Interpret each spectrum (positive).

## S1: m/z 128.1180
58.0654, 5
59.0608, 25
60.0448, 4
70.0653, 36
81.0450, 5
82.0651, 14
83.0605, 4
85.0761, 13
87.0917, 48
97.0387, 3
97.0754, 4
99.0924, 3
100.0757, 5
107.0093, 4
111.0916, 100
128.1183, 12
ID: The ion is C6H14N3+. Estimated probability 1.00. RT 11.5 min.
Annotated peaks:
  58.0654 C3H8N+ (C3H6N2 lost)
  59.0608 C2H7N2+ (C4H7N lost)
  70.0653 C4H8N+ (C2H6N2 lost)
  82.0651 C5H8N+ (CH6N2 lost)
  85.0761 C4H9N2+ (C2H5N lost)
  87.0917 C4H11N2+ (C2H3N lost)
  111.0916 C6H11N2+ (NH3 lost)
  128.1183 C6H14N3+ (precursor)

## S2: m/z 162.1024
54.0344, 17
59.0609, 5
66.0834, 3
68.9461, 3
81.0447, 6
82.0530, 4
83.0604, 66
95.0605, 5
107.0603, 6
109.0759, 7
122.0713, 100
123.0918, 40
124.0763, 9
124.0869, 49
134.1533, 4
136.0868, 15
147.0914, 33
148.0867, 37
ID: Best ion formula, uncertain: C9H12N3+. Estimated probability 0.81. RT 11.7 min.
Annotated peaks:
  54.0344 C3H4N+
  59.0609 C2H7N2+
  81.0447 C4H5N2+ (C5H7N lost)
  83.0604 C4H7N2+ (C5H5N lost)
  95.0605 C5H7N2+ (C4H5N lost)
  107.0603 C6H7N2+ (C3H5N lost)
  109.0759 C6H9N2+ (C3H3N lost)
  122.0713 C6H8N3+ (C3H4 lost)
  123.0918 C7H11N2+ (C2HN lost)
  124.0869 C6H10N3+ (C3H2 lost)
  136.0868 C7H10N3+ (C2H2 lost)
  148.0867 C8H10N3+ (CH2 lost)

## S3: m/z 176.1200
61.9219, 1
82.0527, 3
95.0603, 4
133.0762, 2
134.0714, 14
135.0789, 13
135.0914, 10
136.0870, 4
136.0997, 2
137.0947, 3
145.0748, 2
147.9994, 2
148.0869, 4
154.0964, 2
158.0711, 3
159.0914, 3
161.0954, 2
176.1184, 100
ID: The ion is C10H14N3+. Estimated probability 0.91. RT 11.7 min.
Annotated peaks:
  95.0603 C5H7N2+ (C5H7N lost)
  133.0762 C8H9N2+ (C2H5N lost)
  134.0714 C7H8N3+ (C3H6 lost)
  135.0789 C7H9N3+•
  135.0914 C8H11N2+ (C2H3N lost)
  136.0870 C7H10N3+ (C3H4 lost)
  136.0997 C8H12N2+•
  148.0869 C8H10N3+ (C2H4 lost)
  159.0914 C10H11N2+ (NH3 lost)
  161.0954 C9H11N3+•
  176.1184 C10H14N3+ (precursor)

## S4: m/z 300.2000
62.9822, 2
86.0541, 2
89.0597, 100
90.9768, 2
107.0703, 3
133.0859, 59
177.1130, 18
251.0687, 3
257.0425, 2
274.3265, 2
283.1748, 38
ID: Hexaethylene glycol, OCCOCCOCCOCCOCCOCCO or a close isomer (C12H26O7, [M+NH4]+). Estimated probability 0.94. RT 11.7 min.
Possible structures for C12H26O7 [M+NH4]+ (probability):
  Hexaethylene glycol, OCCOCCOCCOCCOCCOCCO (47%)
  something else (53%)
Annotated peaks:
  89.0597 C4H9O2+
  133.0859 C6H13O3+
  283.1748 C12H27O7+ (NH3 lost)

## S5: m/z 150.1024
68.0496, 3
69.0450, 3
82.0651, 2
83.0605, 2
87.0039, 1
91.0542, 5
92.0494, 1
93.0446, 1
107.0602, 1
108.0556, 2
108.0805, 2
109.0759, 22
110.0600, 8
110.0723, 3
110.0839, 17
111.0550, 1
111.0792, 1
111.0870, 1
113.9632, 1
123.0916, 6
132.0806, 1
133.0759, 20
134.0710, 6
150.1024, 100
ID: The ion is C8H12N3+. Estimated probability 1.00. RT 11.7 min.
Annotated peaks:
  68.0496 C4H6N+ (C4H6N2 lost)
  69.0450 C3H5N2+ (C5H7N lost)
  82.0651 C5H8N+ (C3H4N2 lost)
  83.0605 C4H7N2+ (C4H5N lost)
  91.0542 C7H7+ (CH5N3 lost)
  92.0494 C6H6N+ (C2H6N2 lost)
  107.0602 C6H7N2+ (C2H5N lost)
  108.0556 C5H6N3+ (C3H6 lost)
  108.0805 C7H10N+ (CH2N2 lost)
  109.0759 C6H9N2+ (C2H3N lost)
  110.0723 C5H8N3+ (C3H4 lost)
  123.0916 C7H11N2+ (HCN lost)
  133.0759 C8H9N2+ (NH3 lost)
  134.0710 C7H8N3+ (CH4 lost)
  150.1024 C8H12N3+ (precursor)

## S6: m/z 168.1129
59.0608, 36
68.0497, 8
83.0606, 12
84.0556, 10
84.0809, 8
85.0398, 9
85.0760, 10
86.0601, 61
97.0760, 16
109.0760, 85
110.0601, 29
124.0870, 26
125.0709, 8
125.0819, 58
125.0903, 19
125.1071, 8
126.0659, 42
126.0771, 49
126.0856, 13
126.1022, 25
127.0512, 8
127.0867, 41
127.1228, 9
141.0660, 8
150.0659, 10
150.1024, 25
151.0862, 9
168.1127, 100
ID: The ion is C8H14N3O+. Estimated probability 0.96. RT 11.7 min.
Annotated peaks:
  59.0608 C2H7N2+
  68.0497 C4H6N+
  83.0606 C4H7N2+ (C4H7NO lost)
  84.0556 C3H6N3+ (C5H8O lost)
  84.0809 C5H10N+ (C3H4N2O lost)
  85.0398 C3H5N2O+ (C5H9N lost)
  85.0760 C4H9N2+ (C4H5NO lost)
  86.0601 C4H8NO+ (C4H6N2 lost)
  97.0760 C5H9N2+ (C3H5NO lost)
  109.0760 C6H9N2+ (C2H5NO lost)
  110.0601 C6H8NO+ (C2H6N2 lost)
  124.0870 C6H10N3+ (C2H4O lost)
  125.0709 C6H9N2O+ (C2H5N lost)
  125.1071 C7H13N2+ (HNCO lost)
  126.0659 C5H8N3O+ (C3H6 lost)
  126.1022 C6H12N3+ (C2H2O lost)
  127.0867 C6H11N2O+ (C2H3N lost)
  150.1024 C8H12N3+ (H2O lost)
  151.0862 C8H11N2O+ (NH3 lost)
  168.1127 C8H14N3O+ (precursor)

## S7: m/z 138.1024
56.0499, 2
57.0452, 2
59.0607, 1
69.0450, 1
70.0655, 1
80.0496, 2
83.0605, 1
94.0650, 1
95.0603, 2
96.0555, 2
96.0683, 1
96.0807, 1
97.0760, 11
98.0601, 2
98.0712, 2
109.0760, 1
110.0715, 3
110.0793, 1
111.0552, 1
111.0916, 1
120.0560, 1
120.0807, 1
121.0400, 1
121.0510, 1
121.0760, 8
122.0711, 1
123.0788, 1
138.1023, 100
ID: The ion is C7H12N3+. Estimated probability 1.00. RT 11.8 min.
Annotated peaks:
  56.0499 C3H6N+ (C4H6N2 lost)
  57.0452 C2H5N2+ (C5H7N lost)
  59.0607 C2H7N2+ (C5H5N lost)
  69.0450 C3H5N2+ (C4H7N lost)
  70.0655 C4H8N+ (C3H4N2 lost)
  80.0496 C5H6N+ (C2H6N2 lost)
  83.0605 C4H7N2+ (C3H5N lost)
  94.0650 C6H8N+ (CH4N2 lost)
  95.0603 C5H7N2+ (C2H5N lost)
  96.0555 C4H6N3+ (C3H6 lost)
  96.0807 C6H10N+ (CH2N2 lost)
  97.0760 C5H9N2+ (C2H3N lost)
  98.0712 C4H8N3+ (C3H4 lost)
  109.0760 C6H9N2+ (CH3N lost)
  110.0715 C5H8N3+ (C2H4 lost)
  111.0916 C6H11N2+ (HCN lost)
  121.0760 C7H9N2+ (NH3 lost)
  122.0711 C6H8N3+ (CH4 lost)
  138.1023 C7H12N3+ (precursor)

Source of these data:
Sample origin: Homo sapiens
Instrument: Q Exactive
Preparation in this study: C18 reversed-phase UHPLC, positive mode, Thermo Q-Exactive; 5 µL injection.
Time: 10:00
Method: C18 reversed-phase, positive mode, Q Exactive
Title: SEED - - part 1 Jan 2018
Tags: SEED, Human
MassIVE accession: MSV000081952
